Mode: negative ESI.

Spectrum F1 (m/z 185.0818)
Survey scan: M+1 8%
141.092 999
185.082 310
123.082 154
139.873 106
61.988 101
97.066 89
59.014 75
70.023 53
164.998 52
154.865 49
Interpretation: The ion is C9H13O4-. Observed at 72 s. Energy setting: 57.
Peak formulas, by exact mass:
- 59.014 C2H3O2-
- 97.066 C6H9O- (C3H4O3 lost)
- 123.082 C8H11O- (CH2O3 lost)
- 141.092 C8H13O2- (CO2 lost)
- 185.082 precursor

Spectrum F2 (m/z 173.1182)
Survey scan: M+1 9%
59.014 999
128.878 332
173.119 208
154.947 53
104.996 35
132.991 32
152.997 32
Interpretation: The ion is C9H17O3-. Observed at 70 s. Energy setting: 57.
Peak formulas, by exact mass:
- 59.014 C2H3O2-
- 173.119 precursor

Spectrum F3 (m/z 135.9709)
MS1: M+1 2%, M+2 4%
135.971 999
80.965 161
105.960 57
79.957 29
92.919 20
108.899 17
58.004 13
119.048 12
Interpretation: C2H2NO4S-; most likely C2H3NO4S as [M-H]-. No structure assigned. Observed at 64 s. Energy setting: 57.
Peak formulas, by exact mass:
- 80.965 HO3S- (C2HNO lost)
- 105.960 CNO3S- (CH2O lost)
- 135.971 precursor
Chance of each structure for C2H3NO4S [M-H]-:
- isocyanatomethanesulfonic acid, O=C=NCS(=O)(=O)O 0.19
- O=C1COS(=O)(=O)N1 (in silico) 0.05
- other 0.76

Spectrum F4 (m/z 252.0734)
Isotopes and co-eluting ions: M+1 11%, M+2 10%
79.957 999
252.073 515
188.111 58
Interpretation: C9H18NO3S2-; most likely C9H19NO3S2 as [M-H]-. No structure assigned. Observed at 72 s. Energy setting: 57.
Peak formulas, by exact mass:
- 188.111 C9H18NOS- (O2S lost)
- 252.073 precursor

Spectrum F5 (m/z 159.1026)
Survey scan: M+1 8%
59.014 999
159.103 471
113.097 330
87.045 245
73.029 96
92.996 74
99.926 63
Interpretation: The ion is C8H15O3-. Observed at 72 s. Energy setting: 57.
Peak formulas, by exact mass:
- 59.014 C2H3O2-
- 73.029 C3H5O2- (C5H10O lost)
- 87.045 C4H7O2- (C4H8O lost)
- 113.097 C7H13O- (CH2O2 lost)
- 159.103 precursor

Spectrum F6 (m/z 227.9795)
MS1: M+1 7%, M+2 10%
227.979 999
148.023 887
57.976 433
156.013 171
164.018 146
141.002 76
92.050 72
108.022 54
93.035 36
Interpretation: C8H6NO3S2-; most likely C8H7NO3S2 as [M-H]-. No structure assigned. Observed at 71 s. Energy setting: 57.
Peak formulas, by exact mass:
- 57.976 CNS-
- 92.050 C6H6N-
- 93.035 C6H5O-
- 141.002 C6H5O2S- (C2HNOS lost)
- 148.023 C8H6NS- (SO3 lost)
- 156.013 C6H6NO2S- (C2OS lost)
- 164.018 C8H6NOS- (O2S lost)
- 227.979 precursor
Chance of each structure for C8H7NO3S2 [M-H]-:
- 4-methyl-1,3-benzothiazole-2-sulfonic acid, Cc1cccc2sc(S(=O)(=O)O)nc12 0.09
- 6-methyl-1,3-benzothiazole-2-sulfonic acid, Cc1ccc2nc(S(=O)(=O)O)sc2c1 0.04
- other 0.87

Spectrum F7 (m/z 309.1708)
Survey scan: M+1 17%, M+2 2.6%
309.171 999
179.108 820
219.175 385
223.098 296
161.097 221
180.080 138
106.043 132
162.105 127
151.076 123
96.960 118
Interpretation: C17H25O5-; most likely C17H26O5 as [M-H]-. No structure assigned. Observed at 69 s. Energy setting: 57.
Peak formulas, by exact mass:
- 106.043 C7H6O-•
- 151.076 C9H11O2-
- 161.097 C11H13O-
- 162.105 C11H14O-•
- 179.108 C11H15O2-
- 180.080 C10H12O3-•
- 219.175 C15H23O- (C2H2O4 lost)
- 223.098 C12H15O4- (C5H10O lost)
- 309.171 precursor

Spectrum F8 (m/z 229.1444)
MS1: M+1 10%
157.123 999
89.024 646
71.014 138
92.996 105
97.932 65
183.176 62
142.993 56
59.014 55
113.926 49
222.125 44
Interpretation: C12H21O4-; most likely C12H22O4 as [M-H]-. No structure assigned. Observed at 69 s. Energy setting: 57.
Peak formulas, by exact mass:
- 59.014 C2H3O2-
- 71.014 C3H3O2-
- 89.024 C3H5O3-
- 157.123 C9H17O2- (C3H4O2 lost)
Chance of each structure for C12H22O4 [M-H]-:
- 2-nonanoyloxypropanoic acid, CCCCCCCCC(=O)OC(C)C(=O)O (in silico) 0.18
- other 0.82

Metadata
Acquired on: Thermo Q Exactive HF hybrid Orbitrap
Study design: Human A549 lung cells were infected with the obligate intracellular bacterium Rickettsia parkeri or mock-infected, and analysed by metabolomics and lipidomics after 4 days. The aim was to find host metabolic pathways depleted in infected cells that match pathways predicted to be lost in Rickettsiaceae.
Run type: blank
Dataset: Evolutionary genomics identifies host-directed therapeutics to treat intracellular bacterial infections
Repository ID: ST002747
